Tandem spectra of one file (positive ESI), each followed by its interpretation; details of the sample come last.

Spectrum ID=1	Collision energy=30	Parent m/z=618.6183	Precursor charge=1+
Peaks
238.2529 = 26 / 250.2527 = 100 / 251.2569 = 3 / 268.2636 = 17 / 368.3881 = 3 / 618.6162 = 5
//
Fragment formulas: 268.2636 C17H34NO+, 250.2527 C17H32N+, 238.2529 C16H32N+. Ion formula C41H80NO2+; adduct and structure open. Observed at 1116 s.

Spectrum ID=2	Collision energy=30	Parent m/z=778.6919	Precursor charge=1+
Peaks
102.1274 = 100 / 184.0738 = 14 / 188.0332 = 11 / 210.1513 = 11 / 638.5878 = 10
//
Ion formula C48H92NO6+; adduct and structure open. Observed at 1116 s.

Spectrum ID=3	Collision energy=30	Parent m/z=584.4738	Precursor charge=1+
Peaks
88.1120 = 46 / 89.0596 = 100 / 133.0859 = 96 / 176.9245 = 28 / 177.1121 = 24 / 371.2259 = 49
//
Main product ions: 133.0859 C6H13O3+, 89.0596 C4H9O2+. Ion formula C30H66NO9+; adduct and structure open. Observed at 1117 s.

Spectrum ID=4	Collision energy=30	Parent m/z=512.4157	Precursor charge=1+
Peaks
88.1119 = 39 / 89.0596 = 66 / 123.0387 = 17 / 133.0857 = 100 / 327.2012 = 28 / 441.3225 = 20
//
Fragment formulas: 327.2012 C14H31O8+, 133.0857 C6H13O3+, 89.0596 C4H9O2+. Ion formula C26H58NO8+; adduct and structure open. Observed at 1117 s.

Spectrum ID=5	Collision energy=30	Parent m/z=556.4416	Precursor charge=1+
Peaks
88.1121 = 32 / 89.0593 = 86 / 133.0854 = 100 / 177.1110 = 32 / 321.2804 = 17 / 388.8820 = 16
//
Fragments: 177.1110 C8H17O4+, 133.0854 C6H13O3+, 89.0593 C4H9O2+. Ion formula C28H62NO9+; adduct and structure open. Observed at 1117 s.

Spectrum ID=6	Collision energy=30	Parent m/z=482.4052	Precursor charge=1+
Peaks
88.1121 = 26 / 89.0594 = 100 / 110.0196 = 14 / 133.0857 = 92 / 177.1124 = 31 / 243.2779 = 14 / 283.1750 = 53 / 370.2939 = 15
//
Ion formula C25H56NO7+; adduct and structure open. Likely class: Organooxygen compounds. Observed at 1118 s.

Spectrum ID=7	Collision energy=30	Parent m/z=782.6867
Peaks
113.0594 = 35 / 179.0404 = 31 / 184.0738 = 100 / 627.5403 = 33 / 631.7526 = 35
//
Not annotated. Observed at 1118 s.

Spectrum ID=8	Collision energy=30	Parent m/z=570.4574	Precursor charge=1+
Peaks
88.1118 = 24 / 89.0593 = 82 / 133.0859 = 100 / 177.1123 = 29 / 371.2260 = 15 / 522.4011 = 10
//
Assigned ions: 371.2260 C16H35O9+, 177.1123 C8H17O4+, 133.0859 C6H13O3+, 89.0593 C4H9O2+. Ion formula C29H64NO9+; adduct and structure open. Likely class: Organooxygen compounds. Observed at 1118 s.

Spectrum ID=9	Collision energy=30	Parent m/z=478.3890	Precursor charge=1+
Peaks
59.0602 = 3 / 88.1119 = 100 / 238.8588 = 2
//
Ion formula C29H52NO4+; adduct and structure open. Observed at 1119 s.

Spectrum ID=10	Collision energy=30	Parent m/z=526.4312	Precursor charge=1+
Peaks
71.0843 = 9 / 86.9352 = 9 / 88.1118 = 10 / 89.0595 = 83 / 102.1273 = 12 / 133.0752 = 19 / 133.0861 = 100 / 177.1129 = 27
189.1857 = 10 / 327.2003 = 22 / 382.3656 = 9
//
Likely formula C27H56O8 ([M+NH4]+, ion C27H60NO8+). Observed at 1119 s.
Possible structures for C27H56O8 [M+NH4]+ (probability): CCCCCCCCCCCCCOCCOCCOCCOCCOCCOCCOCCO (19%) | CCCCCCCCCCCC(C)OCCOCCOCCOCCOCCOCCOCCO (in silico) (10%) | none of these (71%)

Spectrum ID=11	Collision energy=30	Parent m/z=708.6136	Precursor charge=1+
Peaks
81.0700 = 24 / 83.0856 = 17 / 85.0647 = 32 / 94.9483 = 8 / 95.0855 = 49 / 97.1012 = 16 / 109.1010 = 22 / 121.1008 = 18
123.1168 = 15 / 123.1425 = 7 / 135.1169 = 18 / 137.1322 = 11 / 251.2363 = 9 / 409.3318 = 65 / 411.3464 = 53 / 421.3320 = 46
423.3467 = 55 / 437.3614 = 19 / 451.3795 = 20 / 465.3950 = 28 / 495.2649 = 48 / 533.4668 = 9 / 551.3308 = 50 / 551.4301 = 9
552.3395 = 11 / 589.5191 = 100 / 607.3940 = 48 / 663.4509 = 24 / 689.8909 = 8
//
Peaks explained: 589.5191 C38H69O4+, 423.3467 C26H47O4+. Best ion formula, uncertain: C43H82NO6+. Observed at 1119 s.

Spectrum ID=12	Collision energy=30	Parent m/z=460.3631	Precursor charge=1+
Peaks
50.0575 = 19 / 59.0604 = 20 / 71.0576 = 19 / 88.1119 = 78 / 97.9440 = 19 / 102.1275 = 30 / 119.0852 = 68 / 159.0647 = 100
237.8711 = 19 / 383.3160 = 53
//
Ion formula C25H50NO6+; adduct and structure open. Observed at 1120 s.

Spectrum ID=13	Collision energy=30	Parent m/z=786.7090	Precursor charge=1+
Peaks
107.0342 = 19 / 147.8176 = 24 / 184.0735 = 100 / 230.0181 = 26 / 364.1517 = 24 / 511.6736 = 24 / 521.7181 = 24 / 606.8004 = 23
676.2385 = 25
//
Not annotated. Observed at 1120 s.

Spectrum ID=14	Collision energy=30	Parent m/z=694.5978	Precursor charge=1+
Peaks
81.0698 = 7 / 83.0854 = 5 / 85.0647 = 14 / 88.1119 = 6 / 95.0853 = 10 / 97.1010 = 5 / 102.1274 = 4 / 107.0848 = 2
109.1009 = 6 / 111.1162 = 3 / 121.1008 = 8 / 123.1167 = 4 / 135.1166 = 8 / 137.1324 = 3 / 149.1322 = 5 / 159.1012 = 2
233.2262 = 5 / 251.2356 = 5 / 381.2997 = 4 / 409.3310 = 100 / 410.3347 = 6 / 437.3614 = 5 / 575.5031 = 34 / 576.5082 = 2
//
Ion formula C42H80NO6+; adduct and structure open. Likely class: Glycerolipids. Observed at 1121 s.

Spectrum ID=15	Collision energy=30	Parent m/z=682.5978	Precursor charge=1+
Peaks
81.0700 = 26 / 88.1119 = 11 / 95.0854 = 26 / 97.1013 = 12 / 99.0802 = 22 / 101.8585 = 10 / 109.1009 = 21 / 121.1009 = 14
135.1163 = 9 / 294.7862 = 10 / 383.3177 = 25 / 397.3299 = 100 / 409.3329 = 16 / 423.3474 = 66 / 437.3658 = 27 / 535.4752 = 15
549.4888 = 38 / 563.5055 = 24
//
Peaks explained: 397.3299 C24H45O4+, 121.1009 C9H13+, 109.1009 C8H13+, 99.0802 C6H11O+, 95.0854 C7H11+, 81.0700 C6H9+. Ion formula C41H80NO6+; adduct and structure open. Observed at 1121 s.

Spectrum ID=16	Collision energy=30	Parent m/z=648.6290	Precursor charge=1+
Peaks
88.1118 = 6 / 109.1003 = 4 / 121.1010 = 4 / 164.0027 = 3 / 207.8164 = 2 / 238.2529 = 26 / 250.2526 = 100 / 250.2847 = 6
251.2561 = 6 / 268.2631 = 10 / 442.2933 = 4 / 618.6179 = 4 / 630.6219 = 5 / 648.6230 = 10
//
Likely formula C42H81NO3 ([M+H]+, ion C42H82NO3+). Observed at 1121 s.

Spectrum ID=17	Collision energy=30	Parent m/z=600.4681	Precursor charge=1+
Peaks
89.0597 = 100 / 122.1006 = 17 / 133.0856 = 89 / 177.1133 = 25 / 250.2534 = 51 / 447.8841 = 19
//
Fragments: 250.2534 C17H32N+, 133.0856 C6H13O3+, 89.0597 C4H9O2+. Ion formula C30H66NO10+; adduct and structure open. Observed at 1122 s.

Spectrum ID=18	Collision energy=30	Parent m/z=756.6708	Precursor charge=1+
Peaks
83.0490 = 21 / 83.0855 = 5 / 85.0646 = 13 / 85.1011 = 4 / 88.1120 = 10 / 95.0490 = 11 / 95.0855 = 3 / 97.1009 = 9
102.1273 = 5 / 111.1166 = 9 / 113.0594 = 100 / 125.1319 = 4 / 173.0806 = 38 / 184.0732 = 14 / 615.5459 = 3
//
Fragment formulas: 173.0806 C8H13O4+, 113.0594 C6H9O2+, 97.1009 C7H13+, 95.0490 C6H7O+, 85.0646 C5H9O+, 83.0490 C5H7O+. Best ion formula, uncertain: C45H90NO7+. Observed at 1122 s.

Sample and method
Source: Caenorhabditis elegans
Instrument: Thermo Orbitrap ID-X Tribrid
Sample: material: whole worms (day 1 adults); method: positive mode lipidomics, C18; time: day 1 adult; medium: NGM plates with OP50, 51 mM NaCl; genotype: osm-8(dr170) ptr-23(dr180) double mutant; sample source: C.Elegans tissue
Title: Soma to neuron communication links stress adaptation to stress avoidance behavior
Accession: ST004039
